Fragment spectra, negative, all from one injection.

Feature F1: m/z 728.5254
[196.0392, 0.033];[255.2322, 0.283] [C16H31O2-];[256.2471, 0.045];[279.2343, 0.099] [C18H31O2-];[293.2501, 1.000] [C19H33O2-];[294.2532, 0.162];[728.5266, 0.268] [C40H75NO8P- precursor]
Interpretation: Fragments are those of a phosphatidylethanolamine. Mass fits PE 16:0_19:2, C40H76NO8P, as [M-H]-. Elutes at 266 s. Collision energy 20.

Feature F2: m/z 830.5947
[279.2336, 0.940] [C18H31O2-];[280.2342, 0.280];[281.2470, 0.201];[282.2500, 0.048];[283.2655, 0.484] [C18H35O2-];[284.2656, 0.109];[770.5692, 1.000] [C43H81NO8P- (C2H4O2 lost)];[771.5828, 0.410]
[772.5640, 0.102] [C43H81O9P-•]
Interpretation: Fragments are those of a phosphatidylcholine. Mass fits PC 36:2, C44H84NO8P, as [M+HCOO]-. Only the total of carbons and double bonds is known. Elutes at 278 s. Collision energy 20.

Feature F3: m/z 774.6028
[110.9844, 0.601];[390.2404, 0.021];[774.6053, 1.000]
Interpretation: Not annotated. Elutes at 283 s. Collision energy 20.

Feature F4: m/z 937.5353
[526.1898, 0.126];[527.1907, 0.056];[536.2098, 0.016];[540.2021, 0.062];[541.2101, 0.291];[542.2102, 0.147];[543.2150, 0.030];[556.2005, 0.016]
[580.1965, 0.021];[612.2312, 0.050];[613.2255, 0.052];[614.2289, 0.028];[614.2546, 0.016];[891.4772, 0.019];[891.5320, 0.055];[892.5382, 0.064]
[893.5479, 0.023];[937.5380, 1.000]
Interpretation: No confident match or formula. Elutes at 312 s. Collision energy 20.

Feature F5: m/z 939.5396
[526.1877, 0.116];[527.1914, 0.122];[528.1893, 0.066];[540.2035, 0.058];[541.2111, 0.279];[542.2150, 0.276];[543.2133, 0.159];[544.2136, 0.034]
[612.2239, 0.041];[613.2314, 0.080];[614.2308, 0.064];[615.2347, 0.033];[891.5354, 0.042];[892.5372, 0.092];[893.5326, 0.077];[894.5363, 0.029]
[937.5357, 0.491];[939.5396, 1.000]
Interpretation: Not annotated. Elutes at 314 s. Collision energy 20.

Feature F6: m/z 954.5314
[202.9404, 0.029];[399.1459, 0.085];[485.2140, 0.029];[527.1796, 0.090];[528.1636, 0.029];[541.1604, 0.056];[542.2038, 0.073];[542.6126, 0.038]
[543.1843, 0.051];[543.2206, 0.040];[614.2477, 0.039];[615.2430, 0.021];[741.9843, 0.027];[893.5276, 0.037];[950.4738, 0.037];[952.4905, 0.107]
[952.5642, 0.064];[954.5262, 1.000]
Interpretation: Unknown. Elutes at 336 s. Collision energy 20.

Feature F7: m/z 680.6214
[253.2164, 0.077] [C16H29O2-];[265.2175, 0.079] [C17H29O2-];[282.2501, 0.040];[337.3465, 0.330] [C23H45O-];[338.3537, 0.108];[339.3558, 0.032];[365.3364, 0.034];[378.3778, 0.021]
[382.3701, 0.038] [C24H48NO2-];[383.3546, 0.373] [C24H47O3-];[384.3556, 0.094];[408.3899, 0.021];[426.3945, 0.161] [C26H52NO3-];[427.4033, 0.060];[438.3953, 0.122] [C27H52NO3-];[439.3994, 0.037]
[614.5629, 0.022];[680.6216, 1.000] [C42H82NO5- precursor]
Interpretation: Composition C42H82NO5-; not identified further. Class: Sphingolipids. Estimated probability 1.00. Elutes at 343 s. Collision energy 20.

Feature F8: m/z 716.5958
[282.2482, 0.044];[337.0814, 0.060];[337.3463, 0.070] [C23H45O-];[338.3532, 0.049];[383.3546, 0.236] [C24H47O3-];[384.3433, 0.037];[408.3888, 0.031];[426.4018, 0.101]
[438.3994, 0.071];[439.3997, 0.031];[544.9974, 0.053];[680.6179, 1.000] [C42H82NO5- (HCl lost)];[681.6285, 0.546];[682.6180, 0.053];[716.5905, 0.286] [C42H83ClNO5- precursor]
Interpretation: Likely formula C42H83NO5 ([M+Cl]-, ion C42H83ClNO5-). Estimated probability 0.93. Elutes at 343 s. Collision energy 20.

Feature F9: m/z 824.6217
[196.0383, 0.035];[277.2193, 1.000] [C18H29O2-];[278.2216, 0.224];[367.3619, 0.350];[368.3655, 0.073];[564.4050, 0.080] [C29H59NO7P-];[824.6196, 0.505] [C47H87NO8P- precursor]
Interpretation: Lipid: PE 18:3_24:0 (C47H88NO8P, [M-H]-). Chain lengths come from the fragments; sn-positions and double-bond positions are open. Elutes at 346 s. Collision energy 20.

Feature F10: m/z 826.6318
[279.2333, 1.000] [C18H31O2-];[280.2350, 0.176];[281.2408, 0.042];[367.3554, 0.370];[368.3629, 0.066];[564.3945, 0.062];[826.6301, 0.470] [C47H89NO8P- precursor]
Interpretation: Level 3: PE 18:2_24:0 | C47H90NO8P | [M-H]-. Elutes at 363 s. Collision energy 20.

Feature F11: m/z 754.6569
[355.0864, 0.034];[365.3716, 0.049];[411.3887, 0.074];[437.4173, 0.030];[454.4230, 0.119];[708.6548, 1.000] [C44H86NO5- (CH2O2 lost)];[709.6561, 0.453];[710.6770, 0.115]
Interpretation: Composition C45H88NO7-; not identified further. Class: Sphingolipids. Estimated probability 1.00. Elutes at 372 s. Collision energy 20.

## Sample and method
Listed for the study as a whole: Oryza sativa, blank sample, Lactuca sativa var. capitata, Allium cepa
Acquired on: Waters Xevo G2 Q-Tof
This injection: tissue: leaf, stem; growth med: soil (promix and vermiculite); organism: Luffa aegyptiaca
Title: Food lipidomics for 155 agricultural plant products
